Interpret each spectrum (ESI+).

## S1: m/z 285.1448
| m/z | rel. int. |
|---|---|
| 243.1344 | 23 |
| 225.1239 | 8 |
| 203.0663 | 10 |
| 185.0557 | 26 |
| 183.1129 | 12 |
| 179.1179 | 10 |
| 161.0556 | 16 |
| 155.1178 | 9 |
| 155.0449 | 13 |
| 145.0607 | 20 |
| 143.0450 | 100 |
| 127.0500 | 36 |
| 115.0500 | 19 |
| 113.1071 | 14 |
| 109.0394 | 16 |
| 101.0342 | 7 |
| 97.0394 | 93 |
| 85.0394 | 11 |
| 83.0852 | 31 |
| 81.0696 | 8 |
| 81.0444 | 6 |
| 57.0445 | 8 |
Ion formula C13H21N2O5+; adduct and structure open. Estimated probability 0.98. tR 2.7 min.
Peak assignments: 243.1344 C11H19N2O4+ (C2H2O lost); 225.1239 C11H17N2O3+ (C2H4O2 lost); 203.0663 C7H11N2O5+ (C6H10 lost); 185.0557 C7H9N2O4+; 183.1129 C9H15N2O2+; 179.1179 C10H15N2O+; 161.0556 C5H9N2O4+; 155.1178 C8H15N2O+; 155.0449 C6H7N2O3+; 145.0607 C5H9N2O3+; 143.0450 C5H7N2O3+; 127.0500 C5H7N2O2+; 115.0500 C4H7N2O2+; 113.1071 C6H13N2+; 109.0394 C5H5N2O+; 101.0342 C3H5N2O2+; 97.0394 C4H5N2O+; 85.0394 C3H5N2O+; 83.0852 C6H11+; 81.0696 C6H9+; 81.0444 C4H5N2+; 57.0445 C2H5N2+

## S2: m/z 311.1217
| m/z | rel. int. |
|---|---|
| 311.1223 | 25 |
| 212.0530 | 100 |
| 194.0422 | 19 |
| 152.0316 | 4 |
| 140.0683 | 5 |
C12H20N2NaO6+; most likely C12H20N2O6 as [M+Na]+. No structure assigned. Estimated probability 0.99. tR 2.7 min.
Peak assignments: 311.1223 C12H20N2NaO6+ (precursor); 212.0530 C7H11NNaO5+ (C5H9NO lost); 194.0422 C7H9NNaO4+; 152.0316 C5H7NNaO3+; 140.0683 C5H11NNaO2+
Ranked candidates for C12H20N2O6 [M+Na]+: CC(=O)NC(CCC(=O)NC(C(=O)O)C(C)C)C(=O)O (in silico): 0.19; CCCC(NC(=O)CCC(NC(C)=O)C(=O)O)C(=O)O: 0.08; not listed: 0.73

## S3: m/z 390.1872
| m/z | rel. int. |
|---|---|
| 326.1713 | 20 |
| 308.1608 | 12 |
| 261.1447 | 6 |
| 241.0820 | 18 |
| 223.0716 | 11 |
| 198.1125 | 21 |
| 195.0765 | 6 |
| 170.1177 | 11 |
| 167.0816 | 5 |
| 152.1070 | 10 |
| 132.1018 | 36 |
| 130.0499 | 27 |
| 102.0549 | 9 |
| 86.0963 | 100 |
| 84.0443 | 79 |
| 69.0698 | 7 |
C16H28N3O8+; most likely C16H27N3O8 as [M+H]+. No structure assigned. Estimated probability 1.00. tR 2.7 min.
Peak assignments: 326.1713 C15H24N3O5+ (CH2O2 + H2O lost); 308.1608 C15H22N3O4+ (CH6O4 lost); 261.1447 C11H21N2O5+; 241.0820 C10H13N2O5+; 198.1125 C10H16NO3+; 195.0765 C9H11N2O3+; 170.1177 C9H16NO2+; 167.0816 C8H11N2O2+; 152.1070 C9H14NO+; 132.1018 C6H14NO2+; 130.0499 C5H8NO3+; 102.0549 C4H8NO2+; 86.0963 C5H12N+; 84.0443 C4H6NO+; 69.0698 C5H9+

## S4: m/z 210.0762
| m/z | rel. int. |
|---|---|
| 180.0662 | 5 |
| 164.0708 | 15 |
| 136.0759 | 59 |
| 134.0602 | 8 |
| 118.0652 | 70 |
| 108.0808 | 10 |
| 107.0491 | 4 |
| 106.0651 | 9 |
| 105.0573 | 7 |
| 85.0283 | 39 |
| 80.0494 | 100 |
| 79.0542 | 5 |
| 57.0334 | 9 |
Ion formula C10H12NO4+; adduct and structure open. Estimated probability 0.99. tR 2.7 min.
Peak assignments: 180.0662 C9H10NO3+ (CH2O lost); 164.0708 C9H10NO2+ (CH2O2 lost); 136.0759 C8H10NO+ (C2H2O3 lost); 134.0602 C8H8NO+ (C2H4O3 lost); 118.0652 C8H8N+ (C2H4O4 lost); 108.0808 C7H10N+; 107.0491 C7H7O+; 106.0651 C7H8N+; 85.0283 C4H5O2+; 80.0494 C5H6N+; 79.0542 C6H7+; 57.0334 C3H5O+

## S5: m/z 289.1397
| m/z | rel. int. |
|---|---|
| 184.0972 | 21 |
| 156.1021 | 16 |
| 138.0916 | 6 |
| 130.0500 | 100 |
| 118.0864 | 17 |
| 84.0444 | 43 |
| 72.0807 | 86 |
C12H21N2O6+; most likely C12H20N2O6 as [M+H]+. No structure assigned. Estimated probability 1.00. tR 2.7 min.
Peak assignments: 184.0972 C9H14NO3+; 156.1021 C8H14NO2+; 138.0916 C8H12NO+; 130.0500 C5H8NO3+; 118.0864 C5H12NO2+; 84.0444 C4H6NO+; 72.0807 C4H10N+
Ranked candidates for C12H20N2O6 [M+H]+: CC(=O)NC(CCC(=O)NC(C(=O)O)C(C)C)C(=O)O (in silico): 0.22; not listed: 0.78

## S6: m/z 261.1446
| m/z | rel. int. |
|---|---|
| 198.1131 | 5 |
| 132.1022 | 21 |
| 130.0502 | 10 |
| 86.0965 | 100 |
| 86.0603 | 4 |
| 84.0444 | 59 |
Ion formula C11H21N2O5+; adduct and structure open. Possibly formed in the source. Estimated probability 1.00. tR 2.6 min.
Peak assignments: 198.1131 C10H16NO3+ (CH5NO2 lost); 132.1022 C6H14NO2+; 130.0502 C5H8NO3+; 86.0965 C5H12N+; 86.0603 C4H8NO+; 84.0444 C4H6NO+

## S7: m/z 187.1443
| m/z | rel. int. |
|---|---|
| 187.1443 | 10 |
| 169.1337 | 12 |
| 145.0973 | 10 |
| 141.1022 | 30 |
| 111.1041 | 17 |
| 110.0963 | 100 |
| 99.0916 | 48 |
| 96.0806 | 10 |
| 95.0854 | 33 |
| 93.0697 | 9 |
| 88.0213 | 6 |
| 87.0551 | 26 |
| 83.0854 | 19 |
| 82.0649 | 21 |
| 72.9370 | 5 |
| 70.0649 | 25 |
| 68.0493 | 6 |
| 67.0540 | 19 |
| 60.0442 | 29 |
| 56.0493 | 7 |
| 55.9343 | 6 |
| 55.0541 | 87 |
C9H19N2O2+; most likely C9H18N2O2 as [M+H]+. No structure assigned. Estimated probability 0.99. tR 2.7 min.
Peak assignments: 187.1443 C9H19N2O2+ (precursor); 169.1337 C9H17N2O+ (H2O lost); 145.0973 C6H13N2O2+ (C3H6 lost); 141.1022 C7H13N2O+ (C2H6O lost); 110.0963 C7H12N+ (C2H7NO2 lost); 99.0916 C5H11N2+ (C4H8O2 lost); 96.0806 C6H10N+ (C3H9NO2 lost); 95.0854 C7H11+ (C2H8N2O2 lost); 93.0697 C7H9+ (C2H10N2O2 lost); 87.0551 C3H7N2O+; 83.0854 C6H11+; 82.0649 C5H8N+; 70.0649 C4H8N+; 68.0493 C4H6N+; 67.0540 C5H7+; 60.0442 C2H6NO+; 56.0493 C3H6N+; 55.0541 C4H7+

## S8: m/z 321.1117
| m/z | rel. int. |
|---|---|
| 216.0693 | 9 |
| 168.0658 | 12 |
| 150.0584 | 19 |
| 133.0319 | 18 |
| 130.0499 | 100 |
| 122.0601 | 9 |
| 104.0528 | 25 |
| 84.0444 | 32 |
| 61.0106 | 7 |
C12H21N2O6S+; most likely C12H20N2O6S as [M+H]+. No structure assigned. Estimated probability 1.00. tR 2.7 min.
Peak assignments: 216.0693 C9H14NO3S+; 168.0658 C8H10NO3+; 150.0584 C5H12NO2S+; 133.0319 C5H9O2S+; 130.0499 C5H8NO3+; 122.0601 C7H8NO+; 104.0528 C4H10NS+; 84.0444 C4H6NO+; 61.0106 C2H5S+
Ranked candidates for C12H20N2O6S [M+H]+: CSCCC(NC(=O)CCC(NC(C)=O)C(=O)O)C(=O)O (in silico): 0.22; not listed: 0.78

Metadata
Organism: Amycolatopsis japonicum
MS platform: Orbitrap ID-X
Preparation in this study: Agar plate cultures sampled spatially; non-targeted LC-MS/MS on Orbitrap ID-X.
Setting: agar plate
Study: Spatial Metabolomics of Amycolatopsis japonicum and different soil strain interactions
